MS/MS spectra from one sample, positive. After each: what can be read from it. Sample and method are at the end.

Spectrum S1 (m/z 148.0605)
strong (>30%): 84.0445 [C4H6NO+ (CH2O2 + H2O lost)]
medium (5-30%): 102.0549 [C4H8NO2+ (CH2O2 lost)] 130.0497 [C5H8NO3+ (H2O lost)]
weak (<5%): 85.0285 85.0843 88.0393 88.9528 97.0075 148.0604 [C5H10NO4+ (precursor)]
ID: C5H9NO4, seen as [M+H]+; assigned to glutamic acid, NC(CCC(=O)O)C(=O)O. Class: Carboxylic acids and derivatives. tR 0.6 min.
Structure candidates for C5H9NO4 [M+H]+, most likely first: glutamic acid, NC(CCC(=O)O)C(=O)O 0.93; not listed 0.07

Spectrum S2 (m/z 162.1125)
strong (>30%): 162.1124 [C7H16NO3+ (precursor)]
medium (5-30%): 84.9597 85.0284 [C4H5O2+ (C3H11NO lost)] 102.0914 [C5H12NO+ (C2H4O2 lost)] 103.0389 [C4H7O3+ (C3H9N lost)] 116.9718
weak (<5%): 70.0654 [C4H8N+ (C3H8O3 lost)] 84.0442 [C4H6NO+ (C3H10O2 lost)] 88.9528 97.0075 97.0439 98.0601 [C5H8NO+ (C2H8O2 lost)] 101.0595 [C5H9O2+ (C2H7NO lost)] 102.9698 111.0229 116.0707 [C5H10NO2+ (C2H6O lost)] 117.9793 120.9809 126.0910 [C7H12NO+ (2 H2O lost)] 128.9502 130.0490 146.9610
ID: The ion is C7H16NO3+. Class: Organonitrogen compounds. tR 0.6 min.

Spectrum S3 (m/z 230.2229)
strong (>30%): 72.0811 [C4H10N+ (C8H18N2O lost)] 142.1226 [C8H16NO+ (C4H12N2 lost)] 213.1962 [C12H25N2O+ (NH3 lost)] 230.2225 [C12H28N3O+ (precursor)]
medium (5-30%): 70.0653 [C4H8N+ (C8H20N2O lost)] 84.0810 [C5H10N+ (C7H18N2O lost)] 85.0649 [C5H9O+ (C7H19N3 lost)] 86.0965 [C5H12N+ (C7H16N2O lost)] 100.0758 [C5H10NO+ (C7H18N2 lost)] 112.1119 [C7H14N+ (C5H14N2O lost)] 114.0912 [C6H12NO+ (C6H16N2 lost)] 138.1024 156.1383 [C9H18NO+ (C3H10N2 lost)] 159.1492 [C8H19N2O+ (C4H9N lost)] 184.1330 215.0939
weak (<5%): 81.0335 81.0701 84.9600 86.0603 98.0601 111.0754 126.0918 129.1022 166.1230 192.9114 212.1096 212.1292
ID: Ion C12H28N3O+, likely [M+H]+ of C12H27N3O; structure open. Class: Carboximidic acids and derivatives. tR 0.7 min.
Structure candidates for C12H27N3O [M+H]+, most likely first: CCCCC(=O)NCCCNCCCCN (in silico) 0.08; CC(C)CC(=O)NCCCNCCCCN (in silico) 0.03; CC(C)CC(=O)NCCCCNCCCN (in silico) 0.03; not listed 0.86

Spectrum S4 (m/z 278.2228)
strong (>30%): 72.0810 [C4H10N+] 190.1226 [C12H16NO+ (C4H12N2 lost)] 261.1966 [C16H25N2O+ (NH3 lost)] 278.2225 [C16H28N3O+ (precursor)]
medium (5-30%): 70.0654 [C4H8N+] 81.0337 [C5H5O+ (C11H23N3 lost)] 81.0701 [C6H9+ (C10H19N3O lost)] 84.0807 [C5H10N+ (C11H18N2O lost)] 91.0541 [C7H7+ (C9H21N3O lost)] 100.1119 [C6H14N+ (C10H14N2O lost)] 102.0283 105.0697 [C8H9+ (C8H19N3O lost)] 107.0490 [C7H7O+ (C9H21N3 lost)] 112.1120 [C7H14N+ (C9H14N2O lost)] 120.0805 [C8H10N+ (C8H18N2O lost)] 133.0648 [C9H9O+ (C7H19N3 lost)] 135.8272 204.1376 [C13H18NO+ (C3H10N2 lost)] 207.1488 [C12H19N2O+ (C4H9N lost)] 229.8532 260.1278
weak (<5%): 74.9067 86.0962 [C5H12N+ (C11H16N2O lost)] 96.9093 164.0682
ID: Ion C16H28N3O+, likely [M+H]+ of C16H27N3O; structure open. tR 0.7 min.
Structure candidates for C16H27N3O [M+H]+, most likely first: NCCCCNCCCNC(=O)CCc1ccccc1 (in silico) 0.07; CCc1ccc(C(=O)NCCCNCCCCN)cc1 (in silico) 0.07; Cc1ccc(C)c(C(=O)NCCCNCCCCN)c1 (in silico) 0.06; not listed 0.80

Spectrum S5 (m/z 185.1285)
strong (>30%): 126.0912 [C7H12NO+ (C2H5NO lost)]
medium (5-30%): 98.0600 [C5H8NO+ (C4H9NO lost)] 100.0756 [C5H10NO+ (C4H7NO lost)] 125.1073 [C7H13N2+ (C2H4O2 lost)] 143.1177 [C7H15N2O+ (C2H2O lost)] 185.1282 [C9H17N2O2+ (precursor)]
weak (<5%): 70.0654 84.9597 167.1177
ID: The ion is C9H17N2O2+. Class: Pyrrolidines. tR 0.7 min.

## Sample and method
Organisms in the study include: Homo sapiens, Solanum lycopersicum
Instrument: Q Exactive
Extract: 70/30 methanol/water, SPE
Method: C18-polar chromatography, positive mode, Q Exactive
Material: mixture of extracts
Group: mixture percent fecal 1_fecal 2_tomato_serum: 0_75_0_25
Title: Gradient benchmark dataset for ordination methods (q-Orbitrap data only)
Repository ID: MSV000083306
